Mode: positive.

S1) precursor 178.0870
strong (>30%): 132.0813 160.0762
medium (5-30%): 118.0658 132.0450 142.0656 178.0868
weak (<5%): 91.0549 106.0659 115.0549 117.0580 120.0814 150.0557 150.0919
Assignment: Ion formula C10H12NO2+; adduct and structure open. (p = 1.00). Observed at 4.6 min.
Fragment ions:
118.0658 C8H8N+ (loss of C2H4O2)
132.0450 C8H6NO+ (loss of C2H6O)
132.0813 C9H10N+ (loss of CH2O2)
142.0656 C10H8N+ (loss of 2 H2O)
160.0762 C10H10NO+ (loss of H2O)
178.0868 C10H12NO2+ precursor

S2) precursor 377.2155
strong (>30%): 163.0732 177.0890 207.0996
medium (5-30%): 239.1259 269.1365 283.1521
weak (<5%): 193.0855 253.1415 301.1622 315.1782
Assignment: [M+H]+ of C14H28N6O6; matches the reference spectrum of COCN(CO)c1nc(N(COC)COC)nc(N(COC)COC)n1. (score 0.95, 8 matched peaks). Observed at 5.0 min.
Fragment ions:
239.1259 C8H19N2O6+
253.1415 C9H21N2O6+
283.1521 C11H19N6O3+ (loss of C3H10O3)

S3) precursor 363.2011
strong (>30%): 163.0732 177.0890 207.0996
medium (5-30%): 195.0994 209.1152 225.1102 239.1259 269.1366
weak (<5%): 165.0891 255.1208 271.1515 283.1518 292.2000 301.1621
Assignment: C13H27N6O6+; most likely C13H26N6O6 as [M+H]+. No structure assigned. Likely class: Organonitrogen compounds. (p = 0.94). Observed at 4.3 min.
Fragment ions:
177.0890 C7H9N6+
207.0996 C7H15N2O5+
209.1152 C7H17N2O5+
225.1102 C7H17N2O6+
239.1259 C8H19N2O6+
269.1366 C10H17N6O3+ (loss of C3H10O3)
Chance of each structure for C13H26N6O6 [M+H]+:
COCN(CO)c1nc(N(CO)COC)nc(N(COC)COC)n1 0.47
COCN(COC)c1nc(N(CO)CO)nc(N(COC)COC)n1 0.21
COCN(CO)c1nc(N(COC)COC)nc(N(CO)C(C)O)n1 0.03
other 0.29

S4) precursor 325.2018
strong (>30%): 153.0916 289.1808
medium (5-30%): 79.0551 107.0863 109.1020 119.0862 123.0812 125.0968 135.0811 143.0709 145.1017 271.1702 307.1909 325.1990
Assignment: Ion formula C18H29O5+; adduct and structure open. (p = 1.00). Observed at 4.6 min.
Fragment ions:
79.0551 C6H7+
107.0863 C8H11+
109.1020 C8H13+
119.0862 C9H11+
123.0812 C8H11O+
125.0968 C8H13O+
135.0811 C9H11O+
143.0709 C7H11O3+
145.1017 C11H13+
153.0916 C9H13O2+
271.1702 C18H23O2+ (loss of 3 H2O)
289.1808 C18H25O3+ (loss of 2 H2O)
307.1909 C18H27O4+ (loss of H2O)
325.1990 C18H29O5+ precursor

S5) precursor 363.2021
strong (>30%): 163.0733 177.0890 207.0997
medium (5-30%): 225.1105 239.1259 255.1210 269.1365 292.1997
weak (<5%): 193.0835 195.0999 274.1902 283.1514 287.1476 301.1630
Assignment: C13H27N6O6+; most likely C13H26N6O6 as [M+H]+. No structure assigned. Likely class: Organonitrogen compounds. (p = 0.93). Observed at 4.5 min.
Fragment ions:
163.0733 C6H7N6+
177.0890 C7H9N6+
207.0997 C7H15N2O5+
239.1259 C8H19N2O6+
269.1365 C10H17N6O3+ (loss of C3H10O3)
292.1997 C11H26N5O4+ (loss of C2HNO2)
Chance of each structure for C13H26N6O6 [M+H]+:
COCN(CO)c1nc(N(CO)COC)nc(N(COC)COC)n1 0.46
COCN(COC)c1nc(N(CO)CO)nc(N(COC)COC)n1 0.23
other 0.31

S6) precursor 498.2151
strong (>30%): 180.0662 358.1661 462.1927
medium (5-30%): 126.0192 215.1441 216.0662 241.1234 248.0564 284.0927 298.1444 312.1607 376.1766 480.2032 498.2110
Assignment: Ion formula C27H32NO8+; adduct and structure open. (p = 0.99). Observed at 4.3 min.
Fragment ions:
126.0192 C5H4NO3+
180.0662 C9H10NO3+
215.1441 C15H19O+
216.0662 C12H10NO3+
241.1234 C16H17O2+
248.0564 C12H10NO5+
284.0927 C16H14NO4+
298.1444 C18H20NO3+
312.1607 C19H22NO3+
358.1661 C20H24NO5+
376.1766 C20H26NO6+
462.1927 C27H28NO6+ (loss of 2 H2O)
480.2032 C27H30NO7+ (loss of H2O)
498.2110 C27H32NO8+ precursor

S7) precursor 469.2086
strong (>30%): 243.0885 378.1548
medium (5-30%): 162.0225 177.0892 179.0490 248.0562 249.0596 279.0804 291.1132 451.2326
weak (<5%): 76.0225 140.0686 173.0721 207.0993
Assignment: No confident match or formula. Observed at 4.6 min.

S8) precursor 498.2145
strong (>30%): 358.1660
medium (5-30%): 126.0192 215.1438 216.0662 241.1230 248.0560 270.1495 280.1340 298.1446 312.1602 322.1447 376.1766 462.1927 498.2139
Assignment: Ion formula C27H32NO8+; adduct and structure open. (p = 0.99). Observed at 4.7 min.
Fragment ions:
126.0192 C5H4NO3+
215.1438 C15H19O+
216.0662 C12H10NO3+
241.1230 C16H17O2+
248.0560 C12H10NO5+
270.1495 C17H20NO2+
280.1340 C18H18NO2+
298.1446 C18H20NO3+
312.1602 C19H22NO3+
322.1447 C20H20NO3+
358.1660 C20H24NO5+
376.1766 C20H26NO6+
462.1927 C27H28NO6+ (loss of 2 H2O)
498.2139 C27H32NO8+ precursor

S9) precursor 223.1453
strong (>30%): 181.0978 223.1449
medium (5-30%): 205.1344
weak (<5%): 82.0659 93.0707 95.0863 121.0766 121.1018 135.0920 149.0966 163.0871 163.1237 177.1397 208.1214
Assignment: Ion formula C12H19N2O2+; adduct and structure open. (p = 0.99). Observed at 4.7 min.
Fragment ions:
93.0707 C7H9+
121.0766 C7H9N2+
121.1018 C9H13+
135.0920 C8H11N2+ (loss of C4H8O2)
163.0871 C9H11N2O+ (loss of C3H8O)
163.1237 C10H15N2+ (loss of C2H4O2)
177.1397 C11H17N2+ (loss of CH2O2)
181.0978 C9H13N2O2+ (loss of C3H6)
205.1344 C12H17N2O+ (loss of H2O)
208.1214 C11H16N2O2+•
223.1449 C12H19N2O2+ precursor

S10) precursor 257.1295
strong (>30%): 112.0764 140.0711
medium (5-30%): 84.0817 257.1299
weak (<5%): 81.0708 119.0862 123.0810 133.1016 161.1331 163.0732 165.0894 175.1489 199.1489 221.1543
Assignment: Ion formula C15H17N2O2+; adduct and structure open. (p = 1.00). Observed at 4.3 min.
Fragment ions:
84.0817 C5H10N+
112.0764 C6H10NO+
140.0711 C7H10NO2+
257.1299 C15H17N2O2+ precursor

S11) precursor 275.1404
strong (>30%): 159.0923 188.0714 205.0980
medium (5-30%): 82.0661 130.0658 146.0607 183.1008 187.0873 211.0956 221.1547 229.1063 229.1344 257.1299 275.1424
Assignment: C15H19N2O3+; most likely C15H18N2O3 as [M+H]+. No structure assigned. Likely class: Carboxylic acids and derivatives. (p = 0.94). Observed at 4.4 min.
Fragment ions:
82.0661 C5H8N+
130.0658 C9H8N+
146.0607 C9H8NO+
159.0923 C10H11N2+
187.0873 C11H11N2O+ (loss of C4H8O2)
188.0714 C11H10NO2+ (loss of C4H9NO)
205.0980 C11H13N2O2+ (loss of C4H6O)
229.1344 C14H17N2O+ (loss of CH2O2)
257.1299 C15H17N2O2+ (loss of H2O)
275.1424 C15H19N2O3+ precursor
Chance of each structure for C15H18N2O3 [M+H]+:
3-(1H-indol-3-yl)-2-(2-methylpropanamido)propanoic acid, CC(C)C(=O)NC(Cc1c[nH]c2ccccc12)C(=O)O 0.07
C4:0 N-Acyl Tryptophan, CCCC(=O)NC(Cc1c[nH]c2ccccc12)C(=O)O (in silico) 0.05
other 0.88

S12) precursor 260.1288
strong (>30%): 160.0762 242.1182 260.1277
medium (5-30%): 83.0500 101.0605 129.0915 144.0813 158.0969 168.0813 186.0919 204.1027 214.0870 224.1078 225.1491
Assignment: Not annotated. Observed at 4.4 min.

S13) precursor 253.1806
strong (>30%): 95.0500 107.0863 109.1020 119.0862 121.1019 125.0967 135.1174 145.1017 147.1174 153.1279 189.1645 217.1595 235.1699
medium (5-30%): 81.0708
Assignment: Ion formula C15H25O3+; adduct and structure open. (p = 1.00). Observed at 4.8 min.
Fragment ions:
81.0708 C6H9+
95.0500 C6H7O+
107.0863 C8H11+
109.1020 C8H13+
119.0862 C9H11+
121.1019 C9H13+
125.0967 C8H13O+
135.1174 C10H15+
147.1174 C11H15+
153.1279 C10H17O+
189.1645 C14H21+ (loss of CH2O2 + H2O)
217.1595 C15H21O+ (loss of 2 H2O)
235.1699 C15H23O2+ (loss of H2O)

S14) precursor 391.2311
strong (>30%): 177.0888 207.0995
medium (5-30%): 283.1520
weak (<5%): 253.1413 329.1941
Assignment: [M+H]+ of Hexa(methoxymethyl)melamine (C15H30N6O6); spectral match. COCN(COC)c1nc(N(COC)COC)nc(N(COC)COC)n1. Compound class: Organic nitrogen compounds > Organonitrogen compounds. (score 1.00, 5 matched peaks). Observed at 4.9 min.
Fragment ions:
253.1413 C9H21N2O6+
329.1941 C13H25N6O4+ (loss of C2H6O2)

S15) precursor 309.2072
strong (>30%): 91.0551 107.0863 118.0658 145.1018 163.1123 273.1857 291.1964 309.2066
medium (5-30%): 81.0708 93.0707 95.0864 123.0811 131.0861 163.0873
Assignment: Ion formula C18H29O4+; adduct and structure open. (p = 1.00). Observed at 4.8 min.
Fragment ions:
81.0708 C6H9+
91.0551 C7H7+
93.0707 C7H9+
95.0864 C7H11+
107.0863 C8H11+
123.0811 C8H11O+
131.0861 C10H11+
145.1018 C11H13+
163.1123 C11H15O+
273.1857 C18H25O2+ (loss of 2 H2O)
291.1964 C18H27O3+ (loss of H2O)
309.2066 C18H29O4+ precursor

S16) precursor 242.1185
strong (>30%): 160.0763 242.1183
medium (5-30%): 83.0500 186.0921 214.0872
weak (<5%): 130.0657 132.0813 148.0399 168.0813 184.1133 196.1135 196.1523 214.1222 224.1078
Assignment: Ion formula C15H16NO2+; adduct and structure open. (p = 1.00). Observed at 4.3 min.
Fragment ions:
83.0500 C5H7O+
132.0813 C9H10N+
160.0763 C10H10NO+ (loss of C5H6O)
186.0921 C12H12NO+ (loss of C3H4O)
196.1135 C14H14N+ (loss of CH2O2)
214.0872 C13H12NO2+ (loss of C2H4)
242.1183 C15H16NO2+ precursor

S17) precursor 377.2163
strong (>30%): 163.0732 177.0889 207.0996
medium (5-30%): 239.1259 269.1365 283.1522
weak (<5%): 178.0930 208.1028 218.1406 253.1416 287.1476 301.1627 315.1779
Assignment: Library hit: COCN(CO)c1nc(N(COC)COC)nc(N(COC)COC)n1; C14H28N6O6; [M+H]+. Isomers are not excluded. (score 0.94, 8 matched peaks). Observed at 4.4 min.
Fragment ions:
239.1259 C8H19N2O6+
253.1416 C9H21N2O6+
283.1522 C11H19N6O3+ (loss of C3H10O3)
287.1476 C10H19N6O4+ (loss of C4H10O2)
301.1627 C11H21N6O4+ (loss of C3H8O2)

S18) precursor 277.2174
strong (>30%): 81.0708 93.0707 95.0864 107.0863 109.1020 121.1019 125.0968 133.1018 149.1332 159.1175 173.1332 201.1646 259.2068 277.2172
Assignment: Ion formula C18H29O2+; adduct and structure open. (p = 1.00). Observed at 5.0 min.
Fragment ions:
81.0708 C6H9+
93.0707 C7H9+
95.0864 C7H11+
107.0863 C8H11+
109.1020 C8H13+
121.1019 C9H13+
125.0968 C8H13O+
133.1018 C10H13+
149.1332 C11H17+
159.1175 C12H15+
173.1332 C13H17+
201.1646 C15H21+ (loss of C3H8O2)
259.2068 C18H27O+ (loss of H2O)
277.2172 C18H29O2+ precursor

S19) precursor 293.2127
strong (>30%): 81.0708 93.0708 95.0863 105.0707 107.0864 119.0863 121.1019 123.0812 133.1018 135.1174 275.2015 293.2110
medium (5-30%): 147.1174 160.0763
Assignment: Ion formula C18H29O3+; adduct and structure open. Likely class: Fatty Acyls. (p = 1.00). Observed at 4.8 min.
Fragment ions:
81.0708 C6H9+
93.0708 C7H9+
95.0863 C7H11+
105.0707 C8H9+
107.0864 C8H11+
119.0863 C9H11+
121.1019 C9H13+
123.0812 C8H11O+
133.1018 C10H13+
135.1174 C10H15+
147.1174 C11H15+
275.2015 C18H27O2+ (loss of H2O)
293.2110 C18H29O3+ precursor

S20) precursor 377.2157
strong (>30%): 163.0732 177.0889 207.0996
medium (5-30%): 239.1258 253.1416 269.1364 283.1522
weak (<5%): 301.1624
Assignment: C14H28N6O6, [M+H]+, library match (level 2). SMILES COCN(CO)c1nc(N(COC)COC)nc(N(COC)COC)n1. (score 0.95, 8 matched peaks). Observed at 4.2 min.
Fragment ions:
239.1258 C8H19N2O6+
253.1416 C9H21N2O6+
283.1522 C11H19N6O3+ (loss of C3H10O3)
301.1624 C11H21N6O4+ (loss of C3H8O2)

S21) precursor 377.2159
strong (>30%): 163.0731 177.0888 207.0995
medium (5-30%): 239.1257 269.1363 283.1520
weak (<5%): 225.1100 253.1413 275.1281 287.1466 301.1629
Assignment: [M+H]+ of C14H28N6O6; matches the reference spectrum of COCN(CO)c1nc(N(COC)COC)nc(N(COC)COC)n1. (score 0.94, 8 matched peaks). Observed at 4.6 min.
Fragment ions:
225.1100 C7H17N2O6+
239.1257 C8H19N2O6+
253.1413 C9H21N2O6+
283.1520 C11H19N6O3+ (loss of C3H10O3)
301.1629 C11H21N6O4+ (loss of C3H8O2)

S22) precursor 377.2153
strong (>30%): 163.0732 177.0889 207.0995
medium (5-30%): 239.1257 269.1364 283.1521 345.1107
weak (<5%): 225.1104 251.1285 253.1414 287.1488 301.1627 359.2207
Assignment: Level 2: C14H28N6O6 | [M+H]+ | COCN(CO)c1nc(N(COC)COC)nc(N(COC)COC)n1. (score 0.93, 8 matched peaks). Observed at 4.9 min.
Fragment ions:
225.1104 C7H17N2O6+
239.1257 C8H19N2O6+
253.1414 C9H21N2O6+
283.1521 C11H19N6O3+ (loss of C3H10O3)
301.1627 C11H21N6O4+ (loss of C3H8O2)

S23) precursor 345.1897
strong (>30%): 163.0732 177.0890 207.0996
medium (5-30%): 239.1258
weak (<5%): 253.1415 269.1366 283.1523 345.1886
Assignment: Ion formula C13H25N6O5+; adduct and structure open. Another ion of the same compound would help confirm this. (p = 0.91). Observed at 4.3 min.
Fragment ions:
207.0996 C7H15N2O5+
239.1258 C9H15N6O2+
345.1886 C13H25N6O5+ precursor

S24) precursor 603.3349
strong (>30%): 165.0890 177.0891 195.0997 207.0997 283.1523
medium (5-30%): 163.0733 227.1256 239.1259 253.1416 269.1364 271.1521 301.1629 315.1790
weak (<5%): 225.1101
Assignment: No confident match or formula. Observed at 4.8 min.

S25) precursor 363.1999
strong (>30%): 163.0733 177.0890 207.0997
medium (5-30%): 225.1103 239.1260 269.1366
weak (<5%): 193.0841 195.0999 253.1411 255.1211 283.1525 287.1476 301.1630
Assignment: C13H27N6O6+; most likely C13H26N6O6 as [M+H]+. No structure assigned. Likely class: Organonitrogen compounds. (p = 0.94). Observed at 4.2 min.
Fragment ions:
163.0733 C6H7N6+
177.0890 C7H9N6+
225.1103 C7H17N2O6+
239.1260 C8H19N2O6+
269.1366 C10H17N6O3+ (loss of C3H10O3)
283.1525 C11H19N6O3+ (loss of C2H8O3)
Chance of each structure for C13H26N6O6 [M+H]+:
COCN(CO)c1nc(N(CO)COC)nc(N(COC)COC)n1 0.46
COCN(COC)c1nc(N(CO)CO)nc(N(COC)COC)n1 0.23
other 0.31

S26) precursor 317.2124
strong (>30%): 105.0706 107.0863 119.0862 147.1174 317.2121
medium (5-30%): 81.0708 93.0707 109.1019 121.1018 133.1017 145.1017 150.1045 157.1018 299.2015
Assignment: Ion formula C20H29O3+; adduct and structure open. (p = 1.00). Observed at 4.7 min.
Fragment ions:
81.0708 C6H9+
93.0707 C7H9+
105.0706 C8H9+
107.0863 C8H11+
109.1019 C8H13+
119.0862 C9H11+
121.1018 C9H13+
133.1017 C10H13+
145.1017 C11H13+
147.1174 C11H15+
150.1045 C10H14O+•
157.1018 C12H13+
299.2015 C20H27O2+ (loss of H2O)
317.2121 C20H29O3+ precursor

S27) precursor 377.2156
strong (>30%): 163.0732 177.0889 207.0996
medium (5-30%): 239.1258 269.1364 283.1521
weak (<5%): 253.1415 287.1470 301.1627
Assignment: [M+H]+ of C14H28N6O6; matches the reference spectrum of COCN(CO)c1nc(N(COC)COC)nc(N(COC)COC)n1. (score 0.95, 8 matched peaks). Observed at 4.7 min.
Fragment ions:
239.1258 C8H19N2O6+
253.1415 C9H21N2O6+
283.1521 C11H19N6O3+ (loss of C3H10O3)
287.1470 C10H19N6O4+ (loss of C4H10O2)
301.1627 C11H21N6O4+ (loss of C3H8O2)

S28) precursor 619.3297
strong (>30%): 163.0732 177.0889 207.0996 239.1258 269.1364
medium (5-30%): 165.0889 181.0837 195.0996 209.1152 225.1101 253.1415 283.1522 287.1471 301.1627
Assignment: No annotation. Observed at 4.5 min.

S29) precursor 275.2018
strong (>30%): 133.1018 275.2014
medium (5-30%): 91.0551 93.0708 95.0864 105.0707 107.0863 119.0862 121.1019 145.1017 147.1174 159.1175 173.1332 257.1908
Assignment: Ion formula C18H27O2+; adduct and structure open. Likely class: Fatty Acyls. (p = 1.00). Observed at 4.8 min.
Fragment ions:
91.0551 C7H7+
93.0708 C7H9+
95.0864 C7H11+
105.0707 C8H9+
107.0863 C8H11+
119.0862 C9H11+
121.1019 C9H13+
133.1018 C10H13+
145.1017 C11H13+
147.1174 C11H15+
159.1175 C12H15+
173.1332 C13H17+
257.1908 C18H25O+ (loss of H2O)
275.2014 C18H27O2+ precursor

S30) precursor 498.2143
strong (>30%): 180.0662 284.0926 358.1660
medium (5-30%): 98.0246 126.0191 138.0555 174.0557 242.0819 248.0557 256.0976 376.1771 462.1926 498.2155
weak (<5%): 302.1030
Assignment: Ion formula C27H32NO8+; adduct and structure open. (p = 0.99). Observed at 4.6 min.
Fragment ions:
98.0246 C4H4NO2+
126.0191 C5H4NO3+
138.0555 C7H8NO2+
174.0557 C10H8NO2+
180.0662 C9H10NO3+
242.0819 C14H12NO3+
256.0976 C15H14NO3+
284.0926 C16H14NO4+
302.1030 C16H16NO5+
358.1660 C20H24NO5+
376.1771 C20H26NO6+
462.1926 C27H28NO6+ (loss of 2 H2O)
498.2155 C27H32NO8+ precursor

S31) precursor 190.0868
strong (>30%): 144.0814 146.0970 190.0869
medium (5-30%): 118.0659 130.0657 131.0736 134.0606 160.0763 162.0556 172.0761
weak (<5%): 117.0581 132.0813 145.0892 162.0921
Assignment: Ion formula C11H12NO2+; adduct and structure open. (p = 1.00). Observed at 5.1 min.
Fragment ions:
118.0659 C8H8N+ (loss of C3H4O2)
130.0657 C9H8N+ (loss of C2H4O2)
131.0736 C9H9N+•
132.0813 C9H10N+ (loss of C2H2O2)
134.0606 C8H8NO+ (loss of C3H4O)
144.0814 C10H10N+ (loss of CH2O2)
146.0970 C10H12N+ (loss of CO2)
160.0763 C10H10NO+ (loss of CH2O)
162.0556 C9H8NO2+ (loss of C2H4)
162.0921 C10H12NO+ (loss of CO)
172.0761 C11H10NO+ (loss of H2O)
190.0869 C11H12NO2+ precursor

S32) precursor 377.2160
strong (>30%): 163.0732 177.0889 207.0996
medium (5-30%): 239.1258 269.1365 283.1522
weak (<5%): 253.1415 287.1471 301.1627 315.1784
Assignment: [M+H]+ of C14H28N6O6; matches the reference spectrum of COCN(CO)c1nc(N(COC)COC)nc(N(COC)COC)n1. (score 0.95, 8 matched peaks). Observed at 4.3 min.
Fragment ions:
239.1258 C8H19N2O6+
253.1415 C9H21N2O6+
283.1522 C11H19N6O3+ (loss of C3H10O3)
287.1471 C10H19N6O4+ (loss of C4H10O2)
301.1627 C11H21N6O4+ (loss of C3H8O2)

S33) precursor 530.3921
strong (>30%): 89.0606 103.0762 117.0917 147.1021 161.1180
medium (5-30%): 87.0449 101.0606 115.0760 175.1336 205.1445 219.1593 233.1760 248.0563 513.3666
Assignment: C25H56NO10+; most likely C25H52O10 as [M+NH4]+. No structure assigned. Likely class: Organooxygen compounds. (p = 0.97). Observed at 5.1 min.
Fragment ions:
87.0449 C4H7O2+
89.0606 C4H9O2+
101.0606 C5H9O2+
103.0762 C5H11O2+
115.0760 C6H11O2+
117.0917 C6H13O2+
147.1021 C7H15O3+
161.1180 C8H17O3+
175.1336 C9H19O3+
205.1445 C10H21O4+
219.1593 C11H23O4+
233.1760 C12H25O4+
513.3666 C25H53O10+ (loss of NH3)

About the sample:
Species: Epicoccum nigrum
Instrument: Q Exactive
Preparation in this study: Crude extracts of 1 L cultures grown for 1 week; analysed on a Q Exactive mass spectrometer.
Setting: dark
Time: 1 week
Strain: cf0051
Material: crude extract of culture
Dataset: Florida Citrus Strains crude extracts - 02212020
Tags: citrus
